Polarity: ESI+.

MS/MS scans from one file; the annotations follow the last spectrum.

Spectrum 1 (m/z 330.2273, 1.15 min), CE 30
strong (>30%): 109.1011 [C8H13+] 330.2274 [C17H32NO5+ precursor]
medium (5-30%): 60.0808 [C3H10N+] 67.0543 [C5H7+] 85.0285 [C4H5O2+] 127.1117 [C8H15O+]
weak (<5%): 57.0699 81.0699 [C6H9+] 83.0855 123.0802 123.1169 [C9H15+] 133.1011 141.1272 [C9H17O+] 144.1019 [C7H14NO2+] 151.0752 151.1117 [C10H15O+] 169.1222 [C10H17O2+] 226.8394 226.8447 226.8553 253.1432 [C14H21O4+ loss of C3H11NO] 271.1538 [C14H23O5+ loss of C3H9N]
Spectrum 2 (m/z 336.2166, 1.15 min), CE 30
strong (>30%): 85.0285 [C4H5O2+] 336.2168 [C19H30NO4+ precursor]
medium (5-30%): 60.0808 [C3H10N+] 147.1168 [C11H15+] 277.1434 [C16H21O4+ loss of C3H9N]
weak (<5%): 91.0543 [C7H7+] 105.0698 [C8H9+] 119.0854 131.0855 [C10H11+] 133.1011 [C10H13+] 144.1018 157.0495 165.0910 175.1117 [C12H15O+] 179.0702 226.8493 226.8527 239.0915
Spectrum 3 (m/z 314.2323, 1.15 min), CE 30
strong (>30%): 85.0285 [C4H5O2+] 314.2328 [C17H32NO4+ precursor]
medium (5-30%): 60.0809 [C3H10N+] 255.1593 [C14H23O4+ loss of C3H9N]
weak (<5%): 69.0699 86.0318 87.0326 123.1167 144.1019 153.1273 [C10H17O+] 157.0495 226.8445 226.8488
Spectrum 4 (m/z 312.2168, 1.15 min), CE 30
strong (>30%): 85.0285 [C4H5O2+] 312.2172 [C17H30NO4+ precursor]
medium (5-30%): 60.0809 [C3H10N+] 81.0700 [C6H9+] 123.1168 [C9H15+] 151.1118 [C10H15O+] 226.8503 253.1435 [C14H21O4+ loss of C3H9N]
weak (<5%): 67.0543 [C5H7+] 86.0318 87.0326 93.0699 [C7H9+] 95.0855 [C7H11+] 107.0855 109.1011 [C8H13+] 144.1018 226.8382 226.8423
Spectrum 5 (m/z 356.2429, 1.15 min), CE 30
strong (>30%): 356.2431 [C19H34NO5+ precursor]
medium (5-30%): 60.0809 [C3H10N+] 67.0543 [C5H7+] 71.0492 [C4H7O+] 71.0856 [C5H11+] 79.0543 [C6H7+] 85.0285 [C4H5O2+] 93.0699 [C7H9+] 107.0855 [C8H11+] 135.1168 [C10H15+] 153.1273 [C10H17O+]
weak (<5%): 69.0699 [C5H9+] 81.0699 [C6H9+] 83.0492 [C5H7O+] 97.0648 [C6H9O+] 99.0441 [C5H7O2+] 99.0805 [C6H11O+] 109.1011 [C8H13+] 144.1019 [C7H14NO2+] 226.8458 226.8533 276.1597 [C16H22NO3+ loss of C3H12O2]
Spectrum 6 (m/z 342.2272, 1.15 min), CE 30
strong (>30%): 85.0285 [C4H5O2+] 342.2279 [C18H32NO5+ precursor]
medium (5-30%): 60.0809 [C3H10N+] 81.0700 [C6H9+] 93.0699 [C7H9+] 95.0856 [C7H11+] 99.0441 [C5H7O2+] 121.1011 [C9H13+] 135.0804 [C9H11O+] 163.0752 [C10H11O2+] 163.1117 [C11H15O+]
weak (<5%): 69.0699 79.0543 107.0855 [C8H11+] 135.1168 [C10H15+] 139.1117 [C9H15O+] 144.1019 [C7H14NO2+] 145.1011 [C11H13+] 181.1222 199.0787 283.1001 283.1904
Spectrum 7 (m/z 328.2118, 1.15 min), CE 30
strong (>30%): 85.0285 [C4H5O2+] 328.2121 [C17H30NO5+ precursor]
medium (5-30%): 60.0808 [C3H10N+] 67.0543 [C5H7+] 81.0699 [C6H9+] 89.0598 93.0699 [C7H9+] 97.1012 [C7H13+] 99.0441 [C5H7O2+] 107.0855 [C8H11+] 121.1011 [C9H13+] 125.0960 [C8H13O+] 149.0960 [C10H13O+] 167.1066 [C10H15O2+] 269.1747 [C15H25O4+ loss of C2H5NO]
weak (<5%): 79.0543 [C6H7+] 83.0856 [C6H11+] 133.0858 144.1019 [C7H14NO2+] 197.0809 [C10H13O4+] 226.8490 226.8548
Spectrum 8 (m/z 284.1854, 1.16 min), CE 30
strong (>30%): 85.0284 [C4H5O2+] 284.1854 [C15H26NO4+ precursor]
medium (5-30%): 60.0808 [C3H10N+] 74.0059 89.0597 95.0855 [C7H11+] 123.0804 [C8H11O+] 130.0499 [C5H8NO3+] 153.0038 196.0460 225.0249 225.1119 [C12H17O4+ loss of C3H9N] 238.0564 242.0513
weak (<5%): 81.0698 90.0631 121.0318 133.0858 162.0218 226.8499 266.0513 266.1381
Spectrum 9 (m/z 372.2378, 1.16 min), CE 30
strong (>30%): 85.0285 [C4H5O2+] 372.2383 [C19H34NO6+ precursor]
medium (5-30%): 60.0809 [C3H10N+] 81.0700 [C6H9+] 147.1168 [C11H15+] 193.1223 [C12H17O2+]
weak (<5%): 67.0543 [C5H7+] 83.0856 [C6H11+] 89.0597 [C4H9O2+] 91.0543 [C7H7+] 93.0699 [C7H9+] 95.0856 [C7H11+] 105.0699 [C8H9+] 123.1166 [C9H15+] 133.1010 [C10H13+] 144.1017 [C7H14NO2+] 157.1012 [C12H13+] 165.1273 [C11H17O+] 175.1116 [C12H15O+] 226.8537 229.1434 [C12H21O4+] 267.1590 [C15H23O4+]
Spectrum 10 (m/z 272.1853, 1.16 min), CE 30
strong (>30%): 85.0285 [C4H5O2+] 130.0498 [C5H8NO3+] 272.1859 [C14H26NO4+ precursor]
medium (5-30%): 55.0543 [C4H7+] 83.0856 [C6H11+] 84.0445 [C4H6NO+] 97.1012 [C7H13+] 101.0710 111.0804 [C7H11O+] 125.0960 [C8H13O+] 126.0994 129.0658 130.0690 131.0531 147.0763 148.0604 [C5H10NO4+] 148.0798 213.1120 [C11H17O4+ loss of C3H9N] 254.0751 255.1418
weak (<5%): 60.0809 [C3H10N+] 98.1045
Spectrum 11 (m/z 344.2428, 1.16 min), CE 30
strong (>30%): 85.0285 [C4H5O2+] 89.0598 327.2013 344.2430 [C18H34NO5+ precursor]
medium (5-30%): 60.0808 [C3H10N+] 67.0543 [C5H7+] 81.0700 [C6H9+] 95.0856 [C7H11+] 119.0855 [C9H11+] 123.1168 [C9H15+] 133.0859 137.0961 [C9H13O+] 141.1274 [C9H17O+] 165.0910 [C10H13O2+] 177.1121 226.8456
weak (<5%): 71.0856 [C5H11+] 99.0441 [C5H7O2+] 109.1012 [C8H13+] 121.1010 [C9H13+] 144.1018 [C7H14NO2+] 147.0804 [C10H11O+]
Spectrum 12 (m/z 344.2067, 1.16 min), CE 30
strong (>30%): 85.0285 [C4H5O2+] 344.2073 [C17H30NO6+ precursor]
medium (5-30%): 60.0809 [C3H10N+] 81.0700 [C6H9+] 95.0856 [C7H11+] 119.0855 [C9H11+] 123.1168 [C9H15+] 137.0961 [C9H13O+] 147.0805 [C10H11O+] 165.0910 [C10H13O2+] 239.1278 [C13H19O4+] 327.2015
weak (<5%): 67.0543 [C5H7+] 71.0856 89.0598 [C4H9O2+] 91.0542 93.0699 109.1012 [C8H13+] 141.1277 144.1020 [C7H14NO2+] 267.1227 285.1332 [C14H21O6+ loss of C3H9N]
Spectrum 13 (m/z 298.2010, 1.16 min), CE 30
strong (>30%): 85.0285 [C4H5O2+] 298.2013 [C16H28NO4+ precursor]
medium (5-30%): 109.1011 [C8H13+] 137.0961 [C9H13O+] 239.1276 [C13H19O4+ loss of C3H9N]
weak (<5%): 60.0808 [C3H10N+] 67.0543 81.0699 130.0498 144.1019 157.0495 226.8488
Spectrum 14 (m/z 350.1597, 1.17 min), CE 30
strong (>30%): 189.0545 [C11H9O3+] 350.1599 [C18H24NO6+ precursor]
medium (5-30%): 60.0808 [C3H10N+] 85.0285 [C4H5O2+] 143.0491 [C10H7O+] 145.0647 [C10H9O+] 161.0597 [C10H9O2+] 171.0441 [C11H7O2+] 207.0650 [C11H11O4+] 291.0862 [C15H15O6+ loss of C3H9N]
weak (<5%): 117.0698 [C9H9+] 125.0233 [C6H5O3+] 130.0863 144.1018 [C7H14NO2+] 161.1324 [C12H17+] 188.0704 [C11H10NO2+] 226.8446 226.8493 287.1634
Spectrum 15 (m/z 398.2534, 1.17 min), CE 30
strong (>30%): 85.0285 [C4H5O2+] 398.2539 [C21H36NO6+ precursor]
medium (5-30%): 60.0808 [C3H10N+] 121.0648 [C8H9O+] 135.0804 [C9H11O+] 149.0232 [C8H5O3+] 173.1324 [C13H17+] 201.1274 [C14H17O+]
weak (<5%): 79.0543 [C6H7+] 81.0699 [C6H9+] 93.0699 [C7H9+] 95.0855 [C7H11+] 97.0648 [C6H9O+] 117.0699 [C9H9+] 131.0854 [C10H11+] 144.1020 [C7H14NO2+] 159.1169 [C12H15+] 182.0496 183.1166 [C14H15+] 219.1380 [C14H19O2+] 226.8538 266.1071
Spectrum 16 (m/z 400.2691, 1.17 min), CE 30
strong (>30%): 400.2692 [C21H38NO6+ precursor]
medium (5-30%): 81.0700 [C6H9+] 85.0285 [C4H5O2+] 93.0699 [C7H9+] 95.0856 [C7H11+] 97.0648 [C6H9O+] 105.0698 [C8H9+] 121.1011 [C9H13+] 161.1324 [C12H17+] 197.1535 [C12H21O2+]
weak (<5%): 60.0809 [C3H10N+] 67.0543 [C5H7+] 69.0699 [C5H9+] 79.0543 [C6H7+] 119.0855 [C9H11+] 133.1011 [C10H13+] 135.1168 [C10H15+] 144.1017 [C7H14NO2+] 179.1429 [C12H19O+] 226.8456 226.8489 226.8530
Spectrum 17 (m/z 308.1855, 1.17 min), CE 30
strong (>30%): 85.0284 [C4H5O2+] 308.1856 [C17H26NO4+ precursor]
medium (5-30%): 119.0854 [C9H11+] 122.0964 [C8H12N+] 123.0996 147.0804 [C10H11O+] 165.0909 [C10H13O2+] 182.1175 [C10H16NO2+] 183.1209 248.1839 249.1119 [C14H17O4+ loss of C3H9N]
weak (<5%): 60.0808 [C3H10N+] 79.0543 83.0856 91.0542 123.0440 [C7H7O2+] 130.0499 144.1019 164.1068 165.1101 179.0399 226.8495
Spectrum 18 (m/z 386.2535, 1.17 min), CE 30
strong (>30%): 85.0285 [C4H5O2+] 386.2538 [C20H36NO6+ precursor]
medium (5-30%): 60.0808 [C3H10N+] 81.0699 [C6H9+] 95.0855 [C7H11+] 161.1324 [C12H17+] 165.0910 [C10H13O2+]
weak (<5%): 93.0699 105.0700 119.0853 126.0218 133.1009 144.1020 [C7H14NO2+] 147.1168 171.1167 179.1430 [C12H19O+] 189.1275 [C13H17O+] 207.1378 [C13H19O2+] 226.8488 234.0793 261.1484 281.1747 [C16H25O4+]
Spectrum 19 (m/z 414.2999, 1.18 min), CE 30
strong (>30%): 414.3001 [C26H40NO3+ precursor]
medium (5-30%): 76.0394 [C2H6NO2+] 81.0700 [C6H9+] 93.0699 [C7H9+] 95.0855 [C7H11+] 107.0855 [C8H11+] 109.1012 [C8H13+] 121.1011 [C9H13+] 158.0812 [C7H12NO3+] 201.1637 [C15H21+] 215.1794 [C16H23+] 321.2577 [C24H33+ loss of C2H7NO3] 339.2683 [C24H35O+ loss of C2H5NO2]
weak (<5%): 85.0284 [C4H5O2+] 98.0965 [C6H12N+] 119.0855 [C9H11+] 133.1011 [C10H13+] 135.1168 [C10H15+] 147.1168 [C11H15+] 149.1324 [C11H17+] 159.1168 [C12H15+] 161.1323 [C12H17+]
Spectrum 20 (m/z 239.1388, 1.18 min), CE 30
strong (>30%): 134.0964 [C9H12N+] 239.1390 [C12H19N2O3+ precursor]
medium (5-30%): 84.0808 [C5H10N+] 197.1284 [C10H17N2O2+ loss of C2H2O]
weak (<5%): 95.0856 130.0863 221.1279
Spectrum 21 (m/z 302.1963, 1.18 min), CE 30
strong (>30%): 85.0285 [C4H5O2+] 99.0805 [C6H11O+] 302.1964 [C15H28NO5+ precursor]
medium (5-30%): 60.0809 [C3H10N+] 81.0700 [C6H9+] 243.1592 [C13H23O4+ loss of C2H5NO]
weak (<5%): 57.0699 71.0856 [C5H11+] 85.0648 144.1019 226.8528 243.1225
Spectrum 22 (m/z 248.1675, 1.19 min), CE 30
strong (>30%): 135.1168 [C10H15+] 153.1274 [C10H17O+ loss of C2H9NOS] 231.1413 [C12H23O2S+ loss of NH3]
medium (5-30%): 54.0339 61.0107 [C2H5S+] 69.0699 [C5H9+] 83.0605 93.0700 [C7H9+] 95.0855 [C7H11+] 97.0648 [C6H9O+] 107.0854 [C8H11+] 161.0787 176.0707 177.0739 189.0736 190.0816 202.0695 202.1056 203.0893 230.1007 230.1186 248.1673 [C12H26NO2S+ precursor]
Spectrum 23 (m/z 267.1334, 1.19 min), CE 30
strong (>30%): 134.0964 [C9H12N+] 162.0913 [C10H12NO+] 239.1389 [C12H19N2O3+ loss of CO]
medium (5-30%): 59.0492 [C3H7O+] 84.0808 [C5H10N+] 85.0285 [C4H5O2+] 89.0597 [C4H9O2+] 98.0212 103.0754 [C5H11O2+] 147.1015 [C7H15O3+] 161.1073 [C10H13N2+] 197.1283 [C10H17N2O2+ loss of C3H2O2] 249.1245 267.1341 [C13H19N2O4+ precursor]
weak (<5%): 103.0390 [C4H7O3+] 130.0862 170.0599 [C11H8NO+ loss of C2H11NO3] 179.1176 [C10H15N2O+ loss of C3H4O3] 192.0419 221.1283 225.1232 [C11H17N2O3+ loss of C2H2O] 226.8490
Spectrum 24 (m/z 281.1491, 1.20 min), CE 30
strong (>30%): 134.0963 [C9H12N+] 148.1120 [C10H14N+] 253.1545 [C13H21N2O3+ loss of CO] 281.1497 [C14H21N2O4+ precursor]
medium (5-30%): 82.0652 [C5H8N+] 84.0809 [C5H10N+] 130.0862 [C6H12NO2+] 175.1228 [C11H15N2+] 176.1069 [C11H14NO+] 197.1285 [C10H17N2O2+ loss of C4H4O2] 211.1440 [C11H19N2O2+ loss of C3H2O2] 221.1285 [C12H17N2O2+ loss of C2H4O2] 226.8490 239.1389 [C12H19N2O3+ loss of C2H2O] 263.1407 263.1639
weak (<5%): 69.0700 81.0700 95.0855 166.1226 170.1538 193.1333 [C11H17N2O+ loss of C3H4O3]
Spectrum 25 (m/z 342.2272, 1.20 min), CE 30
strong (>30%): 85.0285 [C4H5O2+] 342.2276 [C18H32NO5+ precursor]
medium (5-30%): 60.0808 [C3H10N+] 81.0699 [C6H9+] 93.0699 [C7H9+] 95.0855 [C7H11+] 99.0440 [C5H7O2+] 121.1011 [C9H13+] 135.1167 [C10H15+] 139.1116 [C9H15O+] 145.1011 [C11H13+] 163.1116 [C11H15O+] 181.1222 [C11H17O2+]
weak (<5%): 57.0335 [C3H5O+] 69.0699 [C5H9+] 71.0492 [C4H7O+] 107.0854 [C8H11+] 135.0804 [C9H11O+] 144.1018 [C7H14NO2+] 153.1273 [C10H17O+] 163.0753 [C10H11O2+] 283.1902 [C16H27O4+ loss of C2H5NO]

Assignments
1 (330.2273): [M+H]+ of CAR 10:1;O, C17H31NO5 (rule-based lipid annotation).
2 (336.2166): The ion is C19H30NO4+. Likely class: Fatty Acyls.
3 (314.2323): [M+H]+ of CAR 10:1, C17H31NO4 (rule-based lipid annotation).
4 (312.2168): Fragments are those of a acylcarnitine. Mass fits CAR 10:2, C17H29NO4, as [M+H]+.
5 (356.2429): CAR 12:2;O, C19H33NO5, [M+H]+; acylcarnitine by its class-specific fragments.
6 (342.2272): [M+H]+ of CAR 11:2;O, C18H31NO5 (rule-based lipid annotation).
7 (328.2118): CAR 10:2;O, C17H29NO5, [M+H]+; acylcarnitine by its class-specific fragments.
8 (284.1854): Lipid: CAR 8:2 (C15H25NO4, [M+H]+). The chain is known only by its carbons and double bonds.
9 (372.2378): [M+H]+ of CAR 12:2;O2, C19H33NO6 (rule-based lipid annotation).
10 (272.1853): Level 3: CAR 7:1 | C14H25NO4 | [M+H]+.
11 (344.2428): Level 3: CAR 11:1;O | C18H33NO5 | [M+H]+. The places of the oxygens and of any double bond are not determined.
12 (344.2067): Lipid: CAR 10:2;O2 (C17H29NO6, [M+H]+).
13 (298.2010): Fragments are those of a acylcarnitine. Mass fits CAR 9:2, C16H27NO4, as [M+H]+.
14 (350.1597): The ion is C18H24NO6+.
15 (398.2534): Level 3: CAR 14:3;O2 | C21H35NO6 | [M+H]+.
16 (400.2691): Fragments are those of a acylcarnitine. Mass fits CAR 14:2;O2, C21H37NO6, as [M+H]+.
17 (308.1855): The ion is C17H26NO4+.
Chance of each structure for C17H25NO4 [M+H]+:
- CC(C)c1ccc(C(=O)OC(CC(=O)[O-])C[N+](C)(C)C)cc1 (in silico), p=13%
- CCCc1ccc(C(=O)OC(CC(=O)[O-])C[N+](C)(C)C)cc1 (in silico), p=4%
- other, p=83%
18 (386.2535): acylcarnitine; CAR 13:2;O2; C20H35NO6; [M+H]+.
19 (414.2999): The ion is C26H40NO3+. Likely class: Steroids and steroid derivatives.
20 (239.1388): The ion is C12H19N2O3+. Likely class: Carboxylic acids and derivatives.
21 (302.1963): Level 3: CAR 8:1;O | C15H27NO5 | [M+H]+.
22 (248.1675): The ion is C12H26NO2S+. This ion alone may not settle the call.
23 (267.1334): C13H19N2O4+; most likely C13H18N2O4 as [M+H]+. No structure assigned. Likely class: Carboxylic acids and derivatives.
Chance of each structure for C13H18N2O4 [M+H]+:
- CC(=O)NC(CCCCn1cccc1C=O)C(=O)O (in silico), p=19%
- other, p=81%
24 (281.1491): C14H21N2O4+; most likely C14H20N2O4 as [M+H]+. No structure assigned.
Chance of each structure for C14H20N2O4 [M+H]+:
- CC(=O)NC(CCCCn1c(C)ccc1C=O)C(=O)O (in silico), p=17%
- other, p=83%
25 (342.2272): Lipid: CAR 11:2;O (C18H31NO5, [M+H]+).
